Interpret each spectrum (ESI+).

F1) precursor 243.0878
172.087 100 C10H10N3+ (C2HNO2 lost)
198.068 60
243.087 59 C12H11N4O2+ (precursor)
216.071 35
200.081 11 C11H10N3O+ (HNCO lost)
173.094 8
199.072 8
170.072 8 C10H8N3+ (C2H3NO2 lost)
199.097 7 C11H11N4+ (CO2 lost)
171.078 5
130.064 5 C9H8N+
218.074 5
225.073 5
103.055 4 C8H7+
What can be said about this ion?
C12H10N4O2, seen as [M+H]+; assigned to lumichrome, Cc1cc2nc3[nH]c(=O)[nH]c(=O)c3nc2cc1C. Likely class: Pteridines and derivatives. Observed at 3.4 min.
Structure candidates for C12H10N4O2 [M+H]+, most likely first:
- lumichrome, Cc1cc2nc3[nH]c(=O)[nH]c(=O)c3nc2cc1C: 0.91
- none of these: 0.09

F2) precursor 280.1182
178.051 100 C9H8NO3+
192.065 66 C10H10NO3+ (C4H8O2 lost)
234.112 42 C13H16NO3+ (CH2O2 lost)
179.055 22
193.069 17
235.115 8
166.048 8 C8H8NO3+
149.025 7
165.019 5
151.039 4 C8H7O3+
Annotation?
Likely formula C14H17NO5 ([M+H]+, ion C14H18NO5+). Observed at 3.6 min.
Structure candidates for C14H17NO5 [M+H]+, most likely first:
- CC(C)CC(C(=O)O)N1Cc2c(O)cc(O)cc2C1=O (in silico): 0.22
- none of these: 0.78

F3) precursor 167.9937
167.992 100 C7H6NS2+ (precursor)
135.014 42
136.020 26
124.021 20 C6H6NS+ (CS lost)
110.017 20
109.009 15 C6H5S+ (CHNS lost)
134.003 8
126.016 6
108.003 5
137.012 5
152.015 5
120.080 4
138.019 4
What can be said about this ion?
C7H5NS2, seen as [M+H]+; assigned to 2-Mercaptobenzothiazole, Sc1nc2ccccc2s1. Observed at 3.8 min.
Structure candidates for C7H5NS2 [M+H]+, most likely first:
- 2-Mercaptobenzothiazole, Sc1nc2ccccc2s1: 0.91
- none of these: 0.09

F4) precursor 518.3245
184.073 100 C5H15NO4P+
104.106 18 C5H14NO+
518.322 15 C26H49NO7P+ (precursor)
258.109 5 C8H21NO6P+
What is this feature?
Fragments are those of a lysophosphatidylcholine. Mass fits LPC 18:3, C26H48NO7P, as [M+H]+. Double-bond position and branching are not determined. Observed at 5.6 min.

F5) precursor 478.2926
337.276 100
306.275 40
338.277 27
263.241 21
119.088 12
164.144 10 C11H18N+
135.118 10 C10H15+
174.152 9
309.168 9
332.110 9
98.990 7
198.057 7
151.149 7
265.188 7
Which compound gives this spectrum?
[M+H]+ of LPE 18:2, C23H44NO7P (rule-based lipid annotation). Double-bond position and branching are not determined. Observed at 5.8 min.

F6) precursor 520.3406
184.071 100
104.112 39
146.980 17
376.678 16
459.250 15
502.322 13
110.104 11
209.079 11 C11H13O4+
241.097 11 C12H18O3P+
308.272 10
503.317 10
342.126 9
124.993 9
313.266 9
Annotation?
The ion is C26H51NO7P+. Observed at 5.9 min.

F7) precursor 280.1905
224.128 100 C12H18NO3+ (C4H8 lost)
280.191 51 C16H26NO3+ (precursor)
195.090 13
225.128 13
109.098 12
95.086 8 C7H11+
110.060 8 C6H8NO+
182.121 6
173.134 6
195.116 5 C15H15+ (CH11NO3 lost)
248.154 4
150.083 4
238.142 4 C13H20NO3+ (C3H6 lost)
Best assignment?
Likely formula C16H25NO3 ([M+H]+, ion C16H26NO3+). Observed at 6.0 min.

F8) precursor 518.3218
459.249 100 C21H41NaO7P+ (C3H9N lost)
313.272 50 C19H37O3+
104.107 42 C5H14NO+
460.251 36
314.275 15
518.314 14 C24H50NNaO7P+ (precursor)
146.979 13
184.070 9
478.326 8
205.997 8
461.260 8 C21H43NaO7P+ (C3H7N lost)
515.811 8
485.804 7
244.169 7 C16H22NO+
Annotation?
Lipid LPC 16:0 (C24H50NO7P, [M+Na]+); chains and positions are not fixed. Observed at 6.0 min.

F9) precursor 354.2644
200.129 100 C10H18NO3+
182.117 98 C10H16NO2+
312.254 72 C18H34NO3+ (C2H2O lost)
183.101 33 C10H15O3+
183.120 27
136.112 25 C9H14N+
165.091 16 C10H13O2+
154.123 15 C9H16NO+
201.131 14
224.131 14
164.105 13
109.101 13 C8H13+
206.117 12
196.141 12
What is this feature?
The ion is C20H36NO4+. Observed at 6.1 min.

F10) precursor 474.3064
211.132 100 C12H19O3+
129.053 75 C6H9O3+
111.044 53 C6H7O2+
229.144 41 C12H21O4+
101.058 26 C5H9O2+
141.089 20
457.279 17 C24H41O8+ (NH3 lost)
212.135 16
339.181 12
230.144 10
439.269 9 C24H39O7+ (H2O + NH3 lost)
329.232 8 C18H33O5+
165.132 7
221.084 7
Annotation?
Likely formula C24H40O8 ([M+NH4]+, ion C24H44NO8+). Observed at 6.3 min.
Structure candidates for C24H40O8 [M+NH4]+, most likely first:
- O=C1CCCCC(=O)OCCCCCCOC(=O)CCCCC(=O)OCCCCCCO1 (in silico): 0.21
- none of these: 0.79

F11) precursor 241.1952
157.102 100 C12H13+ (C6H12 lost)
241.196 30 C18H25+ (precursor)
142.077 25
129.069 14 C10H9+
143.085 11 C11H11+ (C7H14 lost)
185.133 10 C14H17+ (C4H8 lost)
158.104 10
141.070 6 C11H9+
128.061 4
Identity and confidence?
The ion is C18H25+. Observed at 6.7 min.

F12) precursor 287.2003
241.195 100 C18H25+ (CH2O2 lost)
157.101 34 C12H13+
242.199 14
158.104 6
185.133 5 C14H17+
What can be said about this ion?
Ion formula probably C19H27O2+. Observed at 6.7 min.

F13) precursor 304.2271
241.195 100 C18H25+ (CH5NO2 lost)
242.200 17
157.102 12
Which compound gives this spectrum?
The ion is C19H30NO2+. Observed at 6.7 min.

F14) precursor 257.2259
133.101 100 C10H13+
187.146 45
175.147 38 C13H19+ (C6H10 lost)
105.069 36 C8H9+
119.084 32 C9H11+
131.085 32 C10H11+
188.152 19
201.168 18
117.069 16 C9H9+
176.149 13
145.105 13
109.101 11 C8H13+
121.099 11
107.084 10
Annotation?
The ion is C19H29+. Observed at 7.1 min.

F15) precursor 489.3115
321.124 100 C17H22O4P+
377.187 98 C21H30O4P+
265.063 48
322.128 28
378.193 21
433.256 17
266.067 8
245.095 7 C18H13O+
434.252 7
139.029 5
379.196 5
402.792 4
191.196 4
487.361 4
Best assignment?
Likely formula C29H45O4P ([M+H]+, ion C29H46O4P+). Likely class: Organic phosphoric acids and derivatives. Observed at 8.6 min.
Structure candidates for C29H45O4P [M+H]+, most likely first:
- bis(2,4-ditert-butylphenyl) methyl phosphate, COP(=O)(Oc1ccc(C(C)(C)C)cc1C(C)(C)C)Oc1ccc(C(C)(C)C)cc1C(C)(C)C: 0.30
- Cc1cc(C(C)(C)C)c(OP(=O)(O)Oc2ccc(C(C)(C)C)cc2C(C)(C)C)c(C(C)(C)C)c1 (in silico): 0.08
- none of these: 0.62

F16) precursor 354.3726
354.372 100 C23H48NO+ (precursor)
284.294 48 C18H38NO+ (C5H10 lost)
285.300 9
270.278 5 C17H36NO+ (C6H12 lost)
158.153 2 C9H20NO+
Annotation?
Likely formula C23H47NO ([M+H]+, ion C23H48NO+). Observed at 8.7 min.

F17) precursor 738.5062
597.489 100 C39H65O4+
598.489 40
368.381 38
367.381 24
369.387 20
366.370 17 C24H48NO+
95.087 9
199.967 9
599.498 9
135.118 8
285.295 8
261.219 8 C18H29O+
284.295 8 C18H38NO+
121.101 8 C9H13+
What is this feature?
Level 3: PE 36:5 | C41H72NO8P | [M+H]+. Observed at 8.8 min.

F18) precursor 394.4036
312.325 100 C20H42NO+ (C6H10 lost)
394.402 47 C26H52NO+ (precursor)
313.327 29
199.962 15
392.387 7
167.994 6
116.110 4
What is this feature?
Likely formula C26H51NO ([M+H]+, ion C26H52NO+). Observed at 9.0 min.
Structure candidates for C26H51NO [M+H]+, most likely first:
- CCCCCCCCCCCCCCCCCCCC(=O)NC1CCCCC1 (in silico): 0.12
- none of these: 0.88

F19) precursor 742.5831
276.268 100 C19H34N+
544.507 22 C36H66NO2+
277.274 21
382.335 16
286.276 14
259.243 13 C19H31+
294.280 10 C19H36NO+
562.517 10 C36H68NO3+
290.284 8 C20H36N+
546.516 6
545.518 6
724.567 5 C42H78NO8+ (H2O lost)
97.101 4 C7H13+
Annotation?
Lipid HexCer 36:2;O3 (C42H79NO9, [M+H]+); chains and positions are not fixed. Observed at 9.0 min.

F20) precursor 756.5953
276.268 100 C19H34N+
558.522 20 C37H68NO2+
277.271 19
259.240 17 C19H31+
300.288 16 C18H38NO2+
294.282 10
396.345 10 C24H46NO3+
576.532 9 C37H70NO3+
184.071 8
560.535 7 C37H70NO2+
559.522 7 C41H67+
577.537 7 C41H69O+
366.337 6 C23H44NO2+
301.295 4
Annotation?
Likely formula C43H81NO9 ([M+H]+, ion C43H82NO9+). Likely class: Sphingolipids. Observed at 9.3 min.

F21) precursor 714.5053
573.490 100 C37H65O4+
574.498 46
121.106 20
178.116 13
121.129 13
239.092 13 C12H15O5+
711.494 13
496.321 12 C27H47NO5P+
163.157 11
469.312 11
149.130 11
177.060 11
193.087 10 C11H13O3+
581.363 10
What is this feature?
[M+H]+ of PE 34:3, C39H72NO8P (rule-based lipid annotation). Sum composition; the individual chains are not resolved. Observed at 9.4 min.

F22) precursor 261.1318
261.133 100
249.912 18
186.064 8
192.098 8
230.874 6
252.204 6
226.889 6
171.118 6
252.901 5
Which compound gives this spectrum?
Unassigned. Observed at 9.6 min.

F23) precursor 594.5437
276.267 100 C19H34N+
277.274 30
310.313 16
294.280 15 C19H36NO+
300.284 14
558.532 14
96.082 12 C6H10N+
247.237 9
133.099 9
171.029 9
366.360 8
336.154 8
97.072 7
378.313 7
What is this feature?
The ion is C37H72NO4+. Observed at 10.0 min.

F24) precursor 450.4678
368.389 100 C24H50NO+ (C6H10 lost)
369.394 45
450.470 37 C30H60NO+ (precursor)
284.296 5 C18H38NO+
102.091 5 C5H12NO+
367.373 4
What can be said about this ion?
The ion is C30H60NO+. Observed at 10.6 min.
Structure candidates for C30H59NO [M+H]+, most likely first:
- CCCCCCCCCCCCCCCCCCCCCCCC(=O)NC1CCCCC1 (in silico): 0.10
- none of these: 0.90

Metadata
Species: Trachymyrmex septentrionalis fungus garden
MS platform: maXis
Extract: DCM:MeOH 2:1
Method: C18 UHPLC, maXis Q-TOF ESI
Material: fungus garden
Project: 20180213 NSF FGA metadata MassIVE
